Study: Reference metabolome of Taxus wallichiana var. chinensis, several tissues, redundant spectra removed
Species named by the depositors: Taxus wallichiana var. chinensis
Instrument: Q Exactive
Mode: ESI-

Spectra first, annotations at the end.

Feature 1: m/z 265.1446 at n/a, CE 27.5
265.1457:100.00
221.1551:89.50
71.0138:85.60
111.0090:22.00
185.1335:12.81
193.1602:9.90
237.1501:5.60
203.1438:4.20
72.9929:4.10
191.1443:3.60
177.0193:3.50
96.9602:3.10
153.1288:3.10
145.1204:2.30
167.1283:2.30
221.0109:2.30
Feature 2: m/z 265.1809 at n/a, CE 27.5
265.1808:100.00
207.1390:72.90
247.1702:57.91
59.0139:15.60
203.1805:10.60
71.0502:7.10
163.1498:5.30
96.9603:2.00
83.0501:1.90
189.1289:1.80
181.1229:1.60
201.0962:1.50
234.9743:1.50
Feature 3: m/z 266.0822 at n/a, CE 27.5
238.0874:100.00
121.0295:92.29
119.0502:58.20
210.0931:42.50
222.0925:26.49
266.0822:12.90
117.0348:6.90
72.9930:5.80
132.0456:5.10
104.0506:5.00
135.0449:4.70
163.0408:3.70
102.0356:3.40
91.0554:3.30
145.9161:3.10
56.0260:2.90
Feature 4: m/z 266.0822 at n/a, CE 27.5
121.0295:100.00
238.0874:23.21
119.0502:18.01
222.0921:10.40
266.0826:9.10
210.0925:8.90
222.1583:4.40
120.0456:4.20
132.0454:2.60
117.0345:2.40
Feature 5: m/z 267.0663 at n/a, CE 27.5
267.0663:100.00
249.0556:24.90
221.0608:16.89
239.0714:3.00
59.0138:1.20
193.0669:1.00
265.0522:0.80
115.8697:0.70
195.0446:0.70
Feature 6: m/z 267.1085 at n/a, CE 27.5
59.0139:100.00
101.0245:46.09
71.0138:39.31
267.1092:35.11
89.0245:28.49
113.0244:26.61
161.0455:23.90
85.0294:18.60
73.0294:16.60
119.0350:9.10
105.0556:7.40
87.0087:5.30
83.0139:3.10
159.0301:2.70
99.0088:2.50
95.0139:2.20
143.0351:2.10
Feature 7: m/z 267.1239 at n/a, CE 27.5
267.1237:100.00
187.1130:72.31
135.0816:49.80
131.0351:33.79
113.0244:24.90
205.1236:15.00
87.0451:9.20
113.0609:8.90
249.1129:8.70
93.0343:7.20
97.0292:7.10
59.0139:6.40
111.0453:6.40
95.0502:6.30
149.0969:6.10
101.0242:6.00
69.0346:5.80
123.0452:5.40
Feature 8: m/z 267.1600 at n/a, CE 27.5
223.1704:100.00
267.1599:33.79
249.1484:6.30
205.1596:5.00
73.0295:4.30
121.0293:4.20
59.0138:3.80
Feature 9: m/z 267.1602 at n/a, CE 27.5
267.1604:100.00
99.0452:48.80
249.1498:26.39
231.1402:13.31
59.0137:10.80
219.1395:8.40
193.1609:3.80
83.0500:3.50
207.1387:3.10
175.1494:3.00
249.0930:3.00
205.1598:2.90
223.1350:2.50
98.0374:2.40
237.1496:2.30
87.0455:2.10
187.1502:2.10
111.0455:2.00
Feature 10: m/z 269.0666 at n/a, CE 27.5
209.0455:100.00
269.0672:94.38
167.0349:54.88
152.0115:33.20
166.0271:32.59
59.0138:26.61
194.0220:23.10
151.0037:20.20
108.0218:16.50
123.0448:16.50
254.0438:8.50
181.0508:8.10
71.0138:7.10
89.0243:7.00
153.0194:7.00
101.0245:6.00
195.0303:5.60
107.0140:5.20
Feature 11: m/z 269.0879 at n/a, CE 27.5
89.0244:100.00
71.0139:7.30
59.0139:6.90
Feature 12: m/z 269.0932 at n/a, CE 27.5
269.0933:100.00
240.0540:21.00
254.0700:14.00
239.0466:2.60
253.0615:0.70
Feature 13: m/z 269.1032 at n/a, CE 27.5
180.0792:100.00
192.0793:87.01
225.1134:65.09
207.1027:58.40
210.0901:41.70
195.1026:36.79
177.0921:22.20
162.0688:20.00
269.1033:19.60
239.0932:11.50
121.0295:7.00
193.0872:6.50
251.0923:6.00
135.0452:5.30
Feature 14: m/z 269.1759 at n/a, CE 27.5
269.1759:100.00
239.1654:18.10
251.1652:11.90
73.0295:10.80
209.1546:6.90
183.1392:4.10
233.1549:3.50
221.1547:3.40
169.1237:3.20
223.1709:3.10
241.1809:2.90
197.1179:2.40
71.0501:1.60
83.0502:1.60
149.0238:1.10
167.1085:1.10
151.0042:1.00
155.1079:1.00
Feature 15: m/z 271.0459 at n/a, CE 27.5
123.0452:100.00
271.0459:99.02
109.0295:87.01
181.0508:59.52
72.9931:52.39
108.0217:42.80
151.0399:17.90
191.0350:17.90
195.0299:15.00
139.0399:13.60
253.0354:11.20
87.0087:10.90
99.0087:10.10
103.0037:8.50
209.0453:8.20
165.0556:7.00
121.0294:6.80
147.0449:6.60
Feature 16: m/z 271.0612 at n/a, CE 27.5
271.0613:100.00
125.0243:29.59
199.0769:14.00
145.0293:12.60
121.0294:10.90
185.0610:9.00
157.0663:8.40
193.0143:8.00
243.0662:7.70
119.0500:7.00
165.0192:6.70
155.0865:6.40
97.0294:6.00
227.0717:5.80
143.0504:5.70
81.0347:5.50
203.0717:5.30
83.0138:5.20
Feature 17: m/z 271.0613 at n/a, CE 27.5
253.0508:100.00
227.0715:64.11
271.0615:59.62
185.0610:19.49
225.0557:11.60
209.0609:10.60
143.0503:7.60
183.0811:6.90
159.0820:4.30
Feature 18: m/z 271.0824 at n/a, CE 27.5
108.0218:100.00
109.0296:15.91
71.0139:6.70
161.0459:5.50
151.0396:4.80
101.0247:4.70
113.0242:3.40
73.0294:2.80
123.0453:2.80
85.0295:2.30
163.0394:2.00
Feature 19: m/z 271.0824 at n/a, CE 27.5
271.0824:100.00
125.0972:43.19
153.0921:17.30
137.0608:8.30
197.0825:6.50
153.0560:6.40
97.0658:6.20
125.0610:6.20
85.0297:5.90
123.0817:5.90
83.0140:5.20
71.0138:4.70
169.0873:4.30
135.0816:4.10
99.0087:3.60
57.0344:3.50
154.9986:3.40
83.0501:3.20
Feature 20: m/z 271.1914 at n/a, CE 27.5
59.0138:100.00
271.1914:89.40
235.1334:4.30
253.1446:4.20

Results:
1 (265.1446): Ion formula C15H21O4-; adduct and structure open.
Fragment ions: 71.0138 C3H3O2-; 72.9929 C2HO3-; 111.0090 C5H3O3-; 185.1335 C14H17- (CH4O4 lost); 191.1443 C13H19O- (C2H2O3 lost); 193.1602 C13H21O- (C2O3 lost); 203.1438 C14H19O- (CH2O3 lost); 221.1551 C14H21O2- (CO2 lost); 237.1501 C14H21O3- (CO lost); 265.1457 precursor
2 (265.1809): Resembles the [M-H]- spectrum of FA 20:4;O (m/z 319.2279); the precursor differs by -C4H6. That gives C16H26O3 ([M-H]-). Treat the relationship as a lead only.
Fragment ions: 59.0139 C2H3O2-; 71.0502 C4H7O-; 83.0501 C5H7O-; 163.1498 C12H19-; 189.1289 C13H17O- (C3H8O2 lost); 203.1805 C15H23- (CH2O3 lost); 207.1390 C13H19O2- (C3H6O lost); 247.1702 C16H23O2- (H2O lost); 265.1808 precursor
3 (266.0822): Likely formula C16H13NO3 ([M-H]-, ion C16H12NO3-). Estimated probability 0.99.
Fragment ions: 72.9930 C2HO3-; 104.0506 C7H6N-; 117.0348 C8H5O-; 119.0502 C8H7O-; 121.0295 C7H5O2-; 132.0456 C8H6NO-; 135.0449 C8H7O2-; 210.0931 C14H12NO- (C2O2 lost); 222.0925 C15H12NO- (CO2 lost); 238.0874 C15H12NO2- (CO lost); 266.0822 precursor
Candidates for C16H13NO3 [M-H]-, with the chance of each: 10% 1-benzoyl-3-hydroxy-4-phenylazetidin-2-one, O=C(c1ccccc1)N1C(=O)C(O)C1c1ccccc1; 90% none of these
4 (266.0822): Likely formula C16H13NO3 ([M-H]-, ion C16H12NO3-).
Fragment ions: 119.0502 C8H7O-; 120.0456 C7H6NO-; 121.0295 C7H5O2-; 210.0925 C14H12NO- (C2O2 lost); 222.0921 C15H12NO- (CO2 lost); 238.0874 C15H12NO2- (CO lost); 266.0826 precursor
Candidates for C16H13NO3 [M-H]-, with the chance of each: 10% 1-benzoyl-3-hydroxy-4-phenylazetidin-2-one, O=C(c1ccccc1)N1C(=O)C(O)C1c1ccccc1; 90% none of these
5 (267.0663): Ion formula C16H11O4-; adduct and structure open. Estimated probability 1.00.
Fragment ions: 59.0138 C2H3O2-; 193.0669 C14H9O- (C2H2O3 lost); 221.0608 C15H9O2- (CH2O2 lost); 239.0714 C15H11O3- (CO lost); 249.0556 C16H9O3- (H2O lost); 267.0663 precursor
6 (267.1085): Ion formula C10H19O8-; adduct and structure open. Estimated probability 1.00.
Fragment ions: 59.0139 C2H3O2-; 71.0138 C3H3O2-; 73.0294 C3H5O2-; 85.0294 C4H5O2-; 87.0087 C3H3O3-; 89.0245 C3H5O3-; 101.0245 C4H5O3-; 105.0556 C4H9O3-; 113.0244 C5H5O3-; 119.0350 C4H7O4-; 161.0455 C6H9O5-; 267.1092 precursor
7 (267.1239): Ion formula C14H19O5-; adduct and structure open.
Fragment ions: 59.0139 C2H3O2-; 69.0346 C4H5O-; 87.0451 C4H7O2-; 93.0343 C6H5O-; 95.0502 C6H7O-; 97.0292 C5H5O2-; 101.0242 C4H5O3-; 111.0453 C6H7O2-; 113.0244 C5H5O3-; 113.0609 C6H9O2-; 123.0452 C7H7O2-; 131.0351 C5H7O4-; 135.0816 C9H11O-; 149.0969 C10H13O-; 187.1130 C13H15O- (CH4O4 lost); 205.1236 C13H17O2- (CH2O3 lost); 249.1129 C14H17O4- (H2O lost); 267.1237 precursor
8 (267.1600): Ion formula C15H23O4-; adduct and structure open.
Fragment ions: 73.0295 C3H5O2-; 121.0293 C7H5O2-; 205.1596 C14H21O- (CH2O3 lost); 223.1704 C14H23O2- (CO2 lost); 267.1599 precursor
9 (267.1602): Ion formula C15H23O4-; adduct and structure open.
Fragment ions: 59.0137 C2H3O2-; 83.0500 C5H7O-; 87.0455 C4H7O2-; 99.0452 C5H7O2-; 111.0455 C6H7O2-; 175.1494 C13H19- (C2H4O4 lost); 187.1502 C14H19- (CH4O4 lost); 193.1609 C13H21O- (C2H2O3 lost); 205.1598 C14H21O- (CH2O3 lost); 207.1387 C13H19O2- (C2H4O2 lost); 219.1395 C14H19O2- (CH4O2 lost); 223.1350 C13H19O3- (C2H4O lost); 231.1402 C15H19O2- (2 H2O lost); 237.1496 C14H21O3- (CH2O lost); 249.1498 C15H21O3- (H2O lost); 267.1604 precursor
10 (269.0666): Ion formula C12H13O7-; adduct and structure open.
Fragment ions: 59.0138 C2H3O2-; 71.0138 C3H3O2-; 89.0243 C3H5O3-; 101.0245 C4H5O3-; 108.0218 C6H4O2-•; 123.0448 C7H7O2-; 152.0115 C7H4O4-•; 153.0194 C7H5O4-; 166.0271 C8H6O4-•; 167.0349 C8H7O4-; 181.0508 C9H9O4- (C3H4O3 lost); 194.0220 C9H6O5-•; 195.0303 C9H7O5- (C3H6O2 lost); 209.0455 C10H9O5- (C2H4O2 lost); 269.0672 precursor
11 (269.0879): Ion formula C9H17O9-; adduct and structure open.
Fragment ions: 59.0139 C2H3O2-; 71.0139 C3H3O2-; 89.0244 C3H5O3-
12 (269.0932): Likely formula C15H14N2O3 ([M-H]-, ion C15H13N2O3-).
Fragment ions: 239.0466 C13H7N2O3- (C2H6 lost); 240.0540 C13H8N2O3-•; 254.0700 C14H10N2O3-•; 269.0933 precursor
13 (269.1032): Likely formula C13H18O6 ([M-H]-, ion C13H17O6-).
Fragment ions: 121.0295 C7H5O2-; 135.0452 C8H7O2-; 162.0688 C10H10O2-•; 177.0921 C11H13O2- (C2H4O4 lost); 180.0792 C10H12O3-•; 192.0793 C11H12O3-•; 193.0872 C11H13O3- (C2H4O3 lost); 195.1026 C11H15O3- (C2H2O3 lost); 207.1027 C12H15O3- (CH2O3 lost); 210.0901 C11H14O4-•; 225.1134 C12H17O4- (CO2 lost); 239.0932 C12H15O5- (CH2O lost); 251.0923 C13H15O5- (H2O lost); 269.1033 precursor
14 (269.1759): Ion formula C15H25O4-; adduct and structure open. Estimated probability 1.00.
Fragment ions: 71.0501 C4H7O-; 73.0295 C3H5O2-; 83.0502 C5H7O-; 155.1079 C9H15O2-; 167.1085 C10H15O2-; 169.1237 C10H17O2-; 183.1392 C11H19O2- (C4H6O2 lost); 197.1179 C11H17O3- (C4H8O lost); 209.1546 C13H21O2- (C2H4O2 lost); 221.1547 C14H21O2- (CH4O2 lost); 223.1709 C14H23O2- (CH2O2 lost); 233.1549 C15H21O2- (2 H2O lost); 239.1654 C14H23O3- (CH2O lost); 241.1809 C14H25O3- (CO lost); 251.1652 C15H23O3- (H2O lost); 269.1759 precursor
15 (271.0459): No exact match. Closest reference: Piscidic Acid, O=C(O)C(O)C(O)(Cc1ccc(O)cc1)C(=O)O ([M-H]- 255.0510), shifted by +15.9949 (+O). Likely C11H12O8, observed as [M-H]-. The formula is firmer than the structure.
Fragment ions: 72.9931 C2HO3-; 87.0087 C3H3O3-; 99.0087 C4H3O3-; 103.0037 C3H3O4-; 108.0217 C6H4O2-•; 109.0295 C6H5O2-; 121.0294 C7H5O2-; 123.0452 C7H7O2-; 139.0399 C7H7O3-; 147.0449 C9H7O2-; 151.0399 C8H7O3-; 165.0556 C9H9O3-; 181.0508 C9H9O4- (C2H2O4 lost); 191.0350 C10H7O4- (CH4O4 lost); 195.0299 C9H7O5- (C2H4O3 lost); 209.0453 C10H9O5- (CH2O3 lost); 271.0459 precursor
16 (271.0612): Ion formula C15H11O5-; adduct and structure open. Estimated probability 1.00.
Fragment ions: 81.0347 C5H5O-; 83.0138 C4H3O2-; 97.0294 C5H5O2-; 119.0500 C8H7O-; 121.0294 C7H5O2-; 125.0243 C6H5O3-; 143.0504 C10H7O-; 145.0293 C9H5O2-; 155.0865 C12H11-; 157.0663 C11H9O-; 165.0192 C8H5O4-; 185.0610 C12H9O2- (C3H2O3 lost); 193.0143 C9H5O5- (C6H6 lost); 199.0769 C13H11O2- (C2O3 lost); 227.0717 C14H11O3- (CO2 lost); 243.0662 C14H11O4- (CO lost); 271.0613 precursor
17 (271.0613): C15H12O5, seen as [M-H]-. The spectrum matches Thunberginol c, O=C1OC(c2ccc(O)cc2)Cc2cc(O)cc(O)c21 (MSI level 2). No standard was run, so an isomer is possible.
Fragment ions: 143.0503 C10H7O-; 183.0811 C13H11O- (C2O4 lost); 185.0610 C12H9O2- (C3H2O3 lost); 209.0609 C14H9O2- (CH2O3 lost); 225.0557 C14H9O3- (CH2O2 lost); 227.0715 C14H11O3- (CO2 lost); 253.0508 C15H9O4- (H2O lost); 271.0615 precursor
18 (271.0824): Neutral formula C12H16O7 ([M-H]-); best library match Arbutin, SMILES OC1C(Oc2ccc(O)cc2)OC(CO)C(O)C1O. A positional isomer or stereoisomer could give the same spectrum.
Fragment ions: 71.0139 C3H3O2-; 73.0294 C3H5O2-; 85.0295 C4H5O2-; 101.0247 C4H5O3-; 108.0218 C6H4O2-•; 109.0296 C6H5O2-; 113.0242 C5H5O3-; 123.0453 C7H7O2-; 151.0396 C8H7O3-; 161.0459 C6H9O5-; 163.0394 C9H7O3-
19 (271.0824): Likely formula C12H16O7 ([M-H]-, ion C12H15O7-).
Fragment ions: 57.0344 C3H5O-; 71.0138 C3H3O2-; 83.0140 C4H3O2-; 83.0501 C5H7O-; 85.0297 C4H5O2-; 97.0658 C6H9O-; 99.0087 C4H3O3-; 123.0817 C8H11O-; 125.0610 C7H9O2-; 125.0972 C8H13O-; 135.0816 C9H11O-; 137.0608 C8H9O2-; 153.0560 C8H9O3-; 153.0921 C9H13O2-; 169.0873 C9H13O3-; 197.0825 C10H13O4- (C2H2O3 lost); 271.0824 precursor
20 (271.1914): Likely formula C15H28O4 ([M-H]-, ion C15H27O4-). Estimated probability 0.92.
Fragment ions: 59.0138 C2H3O2-; 271.1914 precursor
